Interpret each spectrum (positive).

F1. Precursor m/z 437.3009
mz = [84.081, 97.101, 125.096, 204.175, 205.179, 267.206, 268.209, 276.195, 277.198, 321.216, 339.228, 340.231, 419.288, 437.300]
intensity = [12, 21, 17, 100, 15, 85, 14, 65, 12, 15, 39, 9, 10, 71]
Tentative composition C24H41N2O5+. Confidence 0.64. RT 256 s.
Peak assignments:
437.300 C24H41N2O5+ (precursor)
419.288 C24H39N2O4+ (loss of H2O)
339.228 C18H31N2O4+ (loss of C6H10O)
321.216 C18H29N2O3+ (loss of C6H12O2)
276.195 C17H26NO2+ (loss of C7H15NO3)
267.206 C15H27N2O2+ (loss of C9H14O3)
204.175 C14H22N+
125.096 C8H13O+
97.101 C7H13+
84.081 C5H10N+

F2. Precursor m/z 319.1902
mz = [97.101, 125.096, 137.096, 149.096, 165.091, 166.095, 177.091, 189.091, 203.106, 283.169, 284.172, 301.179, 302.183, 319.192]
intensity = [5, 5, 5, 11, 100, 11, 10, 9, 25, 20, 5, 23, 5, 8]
Composition C19H27O4+; not identified further. Confidence 1.00. RT 257 s.
Peak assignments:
319.192 C19H27O4+ (precursor)
301.179 C19H25O3+ (loss of H2O)
283.169 C19H23O2+ (loss of 2 H2O)
203.106 C13H15O2+ (loss of C6H12O2)
189.091 C12H13O2+ (loss of C7H14O2)
177.091 C11H13O2+ (loss of C8H14O2)
165.091 C10H13O2+ (loss of C9H14O2)
149.096 C10H13O+ (loss of C9H14O3)
137.096 C9H13O+ (loss of C10H14O3)
125.096 C8H13O+ (loss of C11H14O3)
97.101 C7H13+

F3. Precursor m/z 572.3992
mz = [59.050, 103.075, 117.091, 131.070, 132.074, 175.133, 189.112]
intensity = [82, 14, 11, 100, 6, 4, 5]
C27H58NO11+; most likely C27H54O11 as [M+NH4]+. No structure assigned. Confidence 0.99. RT 258 s.
Peak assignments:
189.112 C9H17O4+
175.133 C9H19O3+
131.070 C6H11O3+
117.091 C6H13O2+
103.075 C5H11O2+
59.050 C3H7O+
Possible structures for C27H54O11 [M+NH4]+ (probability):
CC(O)COC(C)COC(C)COC(C)COC(C)COC(C)COC(C)COC(C)COC(C)C(=O)O (in silico): 10%
CC(O)COC(C)COC(C)COC(C)C(=O)OC(C)COC(C)COC(C)COC(C)COC(C)CO: 8%
CC(O)COC(C)COC(C)COC(C)COC(C)COC(C)COC(C)COC(C)COCCC(=O)O: 7%
other: 75%

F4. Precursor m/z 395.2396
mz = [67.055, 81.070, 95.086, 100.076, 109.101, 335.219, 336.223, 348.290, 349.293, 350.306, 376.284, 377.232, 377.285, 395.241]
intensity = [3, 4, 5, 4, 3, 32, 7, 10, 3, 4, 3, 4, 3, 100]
C20H36NaO6+; most likely C20H36O6 as [M+Na]+. No structure assigned. Confidence 0.96. RT 258 s.
Peak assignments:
395.241 C20H36NaO6+ (precursor)
377.232 C20H34NaO5+ (loss of H2O)
335.219 C18H32NaO4+ (loss of C2H4O2)
109.101 C8H13+
95.086 C7H11+
81.070 C6H9+
67.055 C5H7+

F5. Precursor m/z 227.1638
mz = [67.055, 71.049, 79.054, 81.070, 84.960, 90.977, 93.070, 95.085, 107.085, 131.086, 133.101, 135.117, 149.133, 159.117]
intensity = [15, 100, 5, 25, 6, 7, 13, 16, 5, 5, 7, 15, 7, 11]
Composition C13H23O3+; not identified further. Confidence 1.00. RT 259 s.
Peak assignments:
159.117 C12H15+ (loss of CH8O3)
149.133 C11H17+ (loss of C2H6O3)
135.117 C10H15+ (loss of C3H8O3)
133.101 C10H13+ (loss of C3H10O3)
131.086 C10H11+ (loss of C3H12O3)
107.085 C8H11+ (loss of C5H12O3)
95.085 C7H11+ (loss of C6H12O3)
93.070 C7H9+ (loss of C6H14O3)
81.070 C6H9+ (loss of C7H14O3)
79.054 C6H7+ (loss of C7H16O3)
71.049 C4H7O+ (loss of C9H16O2)
67.055 C5H7+ (loss of C8H16O3)

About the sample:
Species: Mus musculus
Acquired on: Q Exactive
Preparation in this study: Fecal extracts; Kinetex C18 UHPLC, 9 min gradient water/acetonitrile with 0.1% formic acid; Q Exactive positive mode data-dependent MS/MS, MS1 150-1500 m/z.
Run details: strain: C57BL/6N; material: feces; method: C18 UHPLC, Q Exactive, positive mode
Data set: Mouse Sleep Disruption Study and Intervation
Tags: Sleep Disruption
MassIVE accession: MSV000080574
